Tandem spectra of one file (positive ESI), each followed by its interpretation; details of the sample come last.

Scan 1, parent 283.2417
strong (>30%): 283.2418 [precursor]
medium (5-30%): 173.1324 [C13H17+] 159.1169 [C12H15+] 201.1638 [C15H21+] 95.0856 [C7H11+] 135.1166 [C10H15+] 175.1480 [C13H19+] 187.1480 [C14H19+] 121.1010 [C9H13+] 189.1639 [C14H21+] 109.1013 [C8H13+] 145.1010 [C11H13+]
weak (<5%): 81.0700 [C6H9+] 149.1327 [C11H17+] 227.1793 [C17H23+] 133.1012 [C10H13+] 147.1168 [C11H15+] 105.0696 [C8H9+] 119.0854 [C9H11+] 213.1637 [C16H21+] 243.1361 107.0856 [C8H11+]
ID: Composition C21H31+; not identified further. (p = 0.95). Elutes at 6.1 min.
Structure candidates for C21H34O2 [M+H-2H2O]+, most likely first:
  C=CC1CCC2C3C(O)CC4CC(O)CCC4(C)C3CCC12C, p=0.16
  C=CC1CCC2C3CCC4CC(O)CCC4(C)C3CC(O)C12C, p=0.09
  none of these, p=0.75

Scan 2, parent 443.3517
strong (>30%): 97.0648 [C6H9O+] 425.3414 [C29H45O2+] 159.1168 [C12H15+] 175.1480 [C13H19+] 173.1324 [C13H17+] 161.1324 [C12H17+] 95.0855 [C7H11+] 119.0854 [C9H11+] 367.3006 [C26H39O+] 121.1008 [C9H13+] 189.1637 [C14H21+] 107.0854 [C8H11+] 147.1165 [C11H15+] 81.0702 [C6H9+] 199.1476 [C15H19+] 443.3517 [precursor] 109.1013 [C8H13+] 177.1639 [C13H21+] 187.1480 [C14H19+] 133.1012 [C10H13+] 135.1168 [C10H15+]
medium (5-30%): 201.1637 [C15H21+]
ID: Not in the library, but it fragments like 22-Hydoxy-2-hopen-1-one (CC(C)(O)C1CCC2(C)C1CCC1(C)C2CCC2C3(C)C(=O)C=CC(C)(C)C3CCC21C) offset by +1.9793 = +O -CH2. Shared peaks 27, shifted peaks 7. Likely C29H46O3, observed as [M+H]+. The scaffold is a hypothesis. Elutes at 6.4 min.

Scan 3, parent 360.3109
strong (>30%): 60.0448 [C2H6NO+] 282.2791 [C18H36NO+] 342.3001 [C20H40NO3+] 264.2685 [C18H34N+]
medium (5-30%): 265.2522 [C18H33O+] 324.2893 [C20H38NO2+] 102.0550 [C4H8NO2+] 86.0602 [C4H8NO+] 283.2823 57.0703 [C4H9+] 95.0856 [C7H11+] 79.0546 [C6H7+] 81.0699 [C6H9+] 67.0544 [C5H7+] 306.2787 [C20H36NO+]
weak (<5%): 69.0702 [C5H9+] 186.0584 121.1006 [C9H13+] 135.1168 [C10H15+] 83.0856 [C6H11+] 201.0206 68.0378
ID: C20H41NO4, seen as [M+H]+: Cer 20:0;O3. Elutes at 6.4 min.

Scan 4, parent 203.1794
strong (>30%): 203.1794 [precursor] 95.0856 [C7H11+]
medium (5-30%): 147.1171 [C11H15+] 133.1008 [C10H13+] 161.1328 [C12H17+] 109.1011 [C8H13+] 119.0855 [C9H11+] 107.0855 [C8H11+] 81.0699 [C6H9+] 111.9684 159.1168 [C12H15+] 121.1010 [C9H13+] 161.0964 105.0694 [C8H9+]
weak (<5%): 93.0701 [C7H9+] 129.9783 146.8359 69.0704 [C5H9+]
ID: Composition C15H23+; not identified further. (p = 1.00). Elutes at 6.3 min.

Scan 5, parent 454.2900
strong (>30%): 313.2735 [C19H37O3+]
medium (5-30%): 62.0604 [C2H8NO+] 155.0103 [C3H8O5P+] 95.0855 [C7H11+] 314.2772 57.0702 [C4H9+] 71.0858 [C5H11+] 191.1796 [C14H23+]
weak (<5%): 360.9472 81.0701 [C6H9+] 305.1433 98.9848 [H4O4P+] 127.0723 61.9666 78.9395
ID: LPE 16:0, C21H44NO7P, [M+H]+; lysophosphatidylethanolamine by its class-specific fragments. Elutes at 6.2 min.

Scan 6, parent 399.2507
strong (>30%): 57.0703 [C4H9+] 199.0727 [C6H16O5P+] 101.0963 [C6H13O+] 55.0548 [C4H7+] 83.0858 [C6H11+]
medium (5-30%): 299.1615 [C12H28O6P+] 98.9845 [H4O4P+] 143.0109 [C2H8O5P+] 125.0001 [C2H6O4P+] 218.7568 263.9656
weak (<5%): 81.0699 [C6H9+] 95.9615 60.9520
ID: C18H39O7P, seen as [M+H]+; assigned to Tri(butoxyethyl)phosphate, CCCCOCCOP(=O)(OCCOCCCC)OCCOCCCC. Likely class: Organic phosphoric acids and derivatives. (p = 0.97). Elutes at 6.5 min.
Structure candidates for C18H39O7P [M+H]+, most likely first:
  Tri(butoxyethyl)phosphate, CCCCOCCOP(=O)(OCCOCCCC)OCCOCCCC, p=0.97
  none of these, p=0.03

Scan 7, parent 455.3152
strong (>30%): 149.0961 [C10H13O+] 83.0492 [C5H7O+]
medium (5-30%): 409.3096 [C28H41O2+] 155.0104 185.1320 [C14H17+] 55.0547 [C4H7+] 455.3148 [precursor] 437.3040 [C29H41O3+] 187.1492 391.2994 [C28H39O+] 119.0859 [C9H11+] 199.1477 [C15H19+] 109.1014 [C8H13+] 145.1011 [C11H13+] 205.1593 [C14H21O+] 161.1324 [C12H17+] 95.0855 [C7H11+] 159.1174 [C12H15+] 147.1171 [C11H15+] 135.1172 [C10H15+] 173.1325 [C13H17+] 325.2505
ID: Composition C29H43O4+; not identified further. (p = 0.98). Elutes at 6.4 min.

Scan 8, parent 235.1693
strong (>30%): 235.1688 [precursor]
medium (5-30%): 179.1069 [C11H15O2+] 57.0703 [C4H9+] 175.1484 [C13H19+] 189.1641 [C14H21+]
weak (<5%): 95.0853 [C7H11+] 217.1585 [C15H21O+] 65.9409 79.0447 112.9991 127.1631 87.1103
ID: Composition C15H23O2+; not identified further. (p = 1.00). Elutes at 6.3 min.

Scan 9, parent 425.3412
strong (>30%): 425.3423 [precursor] 121.1012 [C9H13+] 95.0855 [C7H11+] 97.0648 [C6H9O+] 149.1328 [C11H17+] 159.1172 [C12H15+] 133.1009 [C10H13+] 175.1484 [C13H19+] 109.1011 [C8H13+] 107.0853 [C8H11+] 81.0700 [C6H9+] 161.1328 [C12H17+] 147.1168 [C11H15+] 135.1167 [C10H15+]
medium (5-30%): 187.1484 [C14H19+] 119.0856 [C9H11+] 173.1331 [C13H17+] 93.0699 [C7H9+] 407.3302 [C29H43O+] 189.1637 [C14H21+] 199.1476 [C15H19+] 177.1640 [C13H21+]
ID: Composition C29H45O2+; not identified further. (p = 1.00). Elutes at 6.4 min.

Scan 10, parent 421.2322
strong (>30%): 421.2324 [precursor] 146.9816 [C2H5NaO4P+] 321.1438 [C12H27NaO6P+]
medium (5-30%): 221.0550 [C6H15NaO5P+] 203.0439 [C6H13NaO4P+]
weak (<5%): 141.0880 [C6H14NaO2+] 301.1380 131.9645
ID: Ion C18H39NaO7P+, likely [M+Na]+ of C18H39O7P; structure open. Likely class: Organic phosphoric acids and derivatives. (p = 1.00). Elutes at 6.5 min.
Structure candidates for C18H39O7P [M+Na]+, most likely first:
  Tri(butoxyethyl)phosphate, CCCCOCCOP(=O)(OCCOCCCC)OCCOCCCC, p=0.17
  none of these, p=0.83

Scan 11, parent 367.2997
strong (>30%): 159.1168 [C12H15+] 367.2994 [precursor]
medium (5-30%): 173.1326 [C13H17+] 147.1172 [C11H15+] 90.0052 144.1613
ID: Composition C26H39O+; not identified further. (p = 0.93). Elutes at 6.4 min.

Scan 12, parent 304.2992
strong (>30%): 304.2991 [precursor] 91.0542 [C7H7+] 212.2369 [C14H30N+]
medium (5-30%): 58.0655 [C3H8N+]
weak (<5%): 90.9767 175.0002 184.1617 52.8980
ID: [M]+ of C21H38N: Benzododecinium, CCCCCCCCCCCC[N+](C)(C)Cc1ccccc1, or an isomer much like it. (p = 0.96). Elutes at 6.3 min.
Structure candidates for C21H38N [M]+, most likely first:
  Benzododecinium, CCCCCCCCCCCC[N+](C)(C)Cc1ccccc1, p=0.96
  none of these, p=0.04

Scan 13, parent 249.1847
strong (>30%): 249.1843 [precursor] 189.1636 [C14H21+] 193.1225 [C12H17O2+]
medium (5-30%): 231.1742 [C16H23O+] 133.1008 [C10H13+] 203.1785 [C15H23+] 57.0704 [C4H9+] 95.0855 [C7H11+] 238.7690
ID: Composition C16H25O2+; not identified further. (p = 1.00). Elutes at 6.3 min.

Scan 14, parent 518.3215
strong (>30%): 104.1069 [C5H14NO+]
medium (5-30%): 459.2485 [C21H41NaO7P+] 146.9817 [C2H5NaO4P+] 86.0966 [C5H12N+] 313.2735 [C19H37O3+]
weak (<5%): 284.0655 91.1064 144.0824 117.0985
ID: LPC 16:0, C24H50NO7P, [M+Na]+ (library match). Belongs to lysophosphatidylcholine. Elutes at 6.2 min.

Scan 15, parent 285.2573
strong (>30%): 285.2576 [precursor]
medium (5-30%): 175.1487 [C13H19+] 149.1329 [C11H17+] 161.1331 [C12H17+] 81.0702 [C6H9+] 135.1171 [C10H15+] 203.1806 109.1013 [C8H13+] 95.0859 [C7H11+] 189.1638 [C14H21+] 123.1168 [C9H15+] 121.1013 [C9H13+] 107.0856 [C8H11+] 163.1489 [C12H19+] 177.1645 [C13H21+] 147.1175 [C11H15+]
weak (<5%): 133.1020 [C10H13+] 162.9939 183.9977 67.0548 [C5H7+] 52.9312 97.1014 [C7H13+]
ID: Composition C21H33+; not identified further. Likely class: Steroids and steroid derivatives. (p = 1.00). Elutes at 6.3 min.
Structure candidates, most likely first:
  pregnanediol, CC(O)C1CCC2C3CCC4CC(O)CCC4(C)C3CCC12C as [M+H-2H2O]+, p=0.46
  5alpha-pregnene-3beta-ol, C=CC1CCC2C3CCC4CC(O)CCC4(C)C3CCC12C as [M+H-H2O]+, p=0.04
  none of these, p=0.50

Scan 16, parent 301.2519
strong (>30%): 301.2520 [precursor] 283.2417 [C21H31+] 189.1640 [C14H21+] 95.0856 [C7H11+]
medium (5-30%): 135.1166 [C10H15+] 147.1168 [C11H15+] 201.1639 [C15H21+] 60.0448 107.0857 [C8H11+] 161.1326 [C12H17+] 173.1327 [C13H17+] 121.1010 [C9H13+] 187.1481 [C14H19+] 81.0700 [C6H9+] 149.1326 [C11H17+] 159.1171 [C12H15+] 109.1014 [C8H13+] 119.0856 [C9H11+] 133.1011 [C10H13+] 284.2944 175.1483 [C13H19+] 93.0700 [C7H9+]
ID: Composition C21H33O+; not identified further. Likely class: Steroids and steroid derivatives. (p = 1.00). Elutes at 6.1 min.

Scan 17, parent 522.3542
strong (>30%): 184.0732 [C5H15NO4P+] 104.1069 [C5H14NO+]
medium (5-30%): 86.0966 [C5H12N+] 481.3305 [C24H50O7P+] 125.0004 [C2H6O4P+] 504.3432 [C26H51NO6P+] 522.3513 [precursor] 195.0360
weak (<5%): 347.1911
ID: Level 3: LPC 18:1 | C26H52NO7P | [M+H]+. The chain is known only by its carbons and double bonds. Elutes at 6.4 min.

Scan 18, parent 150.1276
strong (>30%): 150.1274 [precursor]
medium (5-30%): 93.0698 [C7H9+] 107.0852 [C8H11+]
weak (<5%): 81.0700 [C6H9+] 121.1014 [C9H13+] 95.0852 [C7H11+] 135.1041 [C9H13N+•] 67.0543 [C5H7+] 79.0543 [C6H7+] 108.0885 109.1015 [C8H13+] 105.0701 [C8H9+] 121.0877 [C8H11N+•] 100.0918 107.0369 94.0731 69.0703 [C5H9+] 90.9030
ID: Composition C10H16N+; not identified further. (p = 1.00). Elutes at 6.6 min.

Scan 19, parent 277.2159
strong (>30%): 277.2156 [precursor] 121.1011 [C9H13+] 135.1168 [C10H15+] 93.0700 [C7H9+]
medium (5-30%): 81.0703 [C6H9+] 67.0548 [C5H7+] 107.0861 [C8H11+] 79.0545 [C6H7+] 95.0859 [C7H11+] 149.1330 [C11H17+] 172.8553 81.9191
weak (<5%): 109.8652
ID: Composition C18H29O2+; not identified further. Likely class: Fatty Acyls. (p = 1.00). Elutes at 6.2 min.

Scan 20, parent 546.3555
strong (>30%): 184.0732 [C5H15NO4P+] 104.1069 [C5H14NO+]
medium (5-30%): 86.0965 [C5H12N+] 185.0758 456.7949 90.8789 258.8818
weak (<5%): 65.9894
ID: Fragments are those of a lysophosphatidylcholine. Mass fits LPC 20:3, C28H52NO7P, as [M+H]+. Elutes at 6.3 min.

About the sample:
Sample origin: Rattus
Mass spectrometer: Q Exactive
Study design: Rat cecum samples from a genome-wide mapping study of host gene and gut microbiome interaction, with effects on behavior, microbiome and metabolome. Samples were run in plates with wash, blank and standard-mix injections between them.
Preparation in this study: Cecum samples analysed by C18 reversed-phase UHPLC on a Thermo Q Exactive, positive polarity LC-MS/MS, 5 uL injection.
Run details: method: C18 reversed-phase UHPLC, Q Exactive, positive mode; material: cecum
Project: SEED - Rat Cecum
Repository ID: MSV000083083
